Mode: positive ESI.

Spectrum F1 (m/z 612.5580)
311.259:40 313.274:381[C19H37O3+] 339.291:331[C21H39O3+] 341.306:70[C21H41O3+] 577.520:999[C37H69O4+] 595.532:68[C37H71O5+] 612.557:136[C37H74NO5+ (precursor)]
-> Head-group and chain ions give diacylglycerol: DG 16:0_18:1, C37H70O5, [M+NH4]+. Eluted at 8.0 min.

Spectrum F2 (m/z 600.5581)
313.274:480[C19H37O3+] 327.290:461[C20H39O3+] 341.308:33 565.520:999[C36H69O4+] 583.531:73[C36H71O5+] 600.559:378[C36H74NO5+ (precursor)]
-> Head-group and chain ions give diacylglycerol: DG 16:0_17:0, C36H70O5, [M+NH4]+. The spectrum gives chain length, not branching or attachment site. Eluted at 8.0 min.

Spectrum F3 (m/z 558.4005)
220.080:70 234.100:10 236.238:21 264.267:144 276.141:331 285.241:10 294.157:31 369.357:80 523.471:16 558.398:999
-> Not annotated. Eluted at 8.0 min.

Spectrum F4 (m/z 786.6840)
184.074:502[C9H12O4+•] 284.296:47[C18H38NO+] 606.622:631 624.631:999[C40H82NO3+]
-> Lipid HexCer 40:0;O2 (C46H91NO8, [M+H]+), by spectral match. Only the total of carbons and double bonds is known. Eluted at 8.1 min.

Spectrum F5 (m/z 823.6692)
640.601:114 682.578:12 764.594:202[C43H84NNaO6P+] 821.024:6 823.669:999[C46H93N2NaO6P+ (precursor)]
-> C46H93N2NaO6P+; most likely C46H93N2O6P as [M+Na]+. No structure assigned. Eluted at 7.9 min.

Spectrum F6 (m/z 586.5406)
313.275:999[C19H37O3+] 551.506:867[C35H67O4+] 569.518:71 586.544:207[C35H72NO5+ (precursor)]
-> DG 16:0_16:0, C35H68O5, [M+NH4]+; diacylglycerol by its class-specific fragments. Eluted at 7.8 min.

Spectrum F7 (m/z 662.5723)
271.243:76[C20H31+] 289.253:173[C20H33O+] 337.274:40[C21H37O3+] 339.291:791[C21H39O3+] 363.291:704[C23H39O3+] 365.307:43[C23H41O3+] 627.539:736 644.601:55 645.548:706[C41H73O5+] 662.576:999[C41H76NO5+ (precursor)]
-> Head-group and chain ions give diacylglycerol: DG 18:1_20:3, C41H72O5, [M+NH4]+. Eluted at 7.8 min.

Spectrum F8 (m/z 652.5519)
59.063:23 237.221:29[C16H29O+] 265.253:26[C18H33O+] 353.270:562[C21H37O4+] 355.285:32[C21H39O4+] 379.283:18 381.301:602[C23H41O4+] 575.505:385[C37H67O4+] 617.539:31 634.614:69 635.525:36[C39H71O6+] 652.553:999[C39H74NO6+ (precursor)]
-> C39H74NO6+; most likely C39H70O6 as [M+NH4]+. No structure assigned. Likely class: Glycerolipids. Eluted at 8.0 min.

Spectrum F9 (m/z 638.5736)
265.253:49[C18H33O+] 339.289:999[C21H39O3+] 603.534:965[C39H71O4+] 621.547:175[C39H73O5+] 638.573:190[C39H76NO5+ (precursor)]
-> Fragments are those of a diacylglycerol. Mass fits DG 18:1_18:1, C39H72O5, as [M+NH4]+. Eluted at 8.0 min.

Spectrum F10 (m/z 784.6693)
184.073:102[C9H12O4+•] 236.238:46[C16H30N+] 264.268:193[C18H34N+] 586.595:124[C40H76NO+] 604.604:458[C40H78NO2+] 622.612:62[C40H80NO3+] 766.657:999[C46H88NO7+]
-> C46H90NO8+; most likely C46H89NO8 as [M+H]+. No structure assigned. Eluted at 7.9 min.

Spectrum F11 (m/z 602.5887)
224.238:42[C15H30N+] 236.237:410[C16H30N+] 254.249:66[C16H32NO+] 264.269:137[C18H34N+] 282.280:21[C18H36NO+] 567.528:35 572.580:28 584.578:127[C40H74NO+] 602.588:999[C40H76NO2+ (precursor)]
-> Composition C40H76NO2+; not identified further. Eluted at 8.0 min.

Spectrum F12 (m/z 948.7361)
606.622:315[C40H80NO2+] 624.630:703[C40H82NO3+] 786.697:38[C50H92NO5+] 817.720:23 888.579:26 888.649:33 931.712:25 948.730:999[C52H102NO13+ (precursor)]
-> C52H102NO13+; most likely C52H101NO13 as [M+H]+. No structure assigned. Likely class: Sphingolipids. Eluted at 7.9 min.

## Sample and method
Organism: Homo sapiens
Medium: delipidated serum DMEM
Material: HuH-7_Lok liver cell line cells
Strain: HuH-7_Lok
Dose: 200 µM oleate for 24 h
Treatment: BSA-oleate
Genotype: PNPLA3 wild type overexpression
Project: Metabolomics Workbench ST000679 - GNPS - Functional genomics study on Non Alcoholic fatty liver disease (NAFLD) - part II
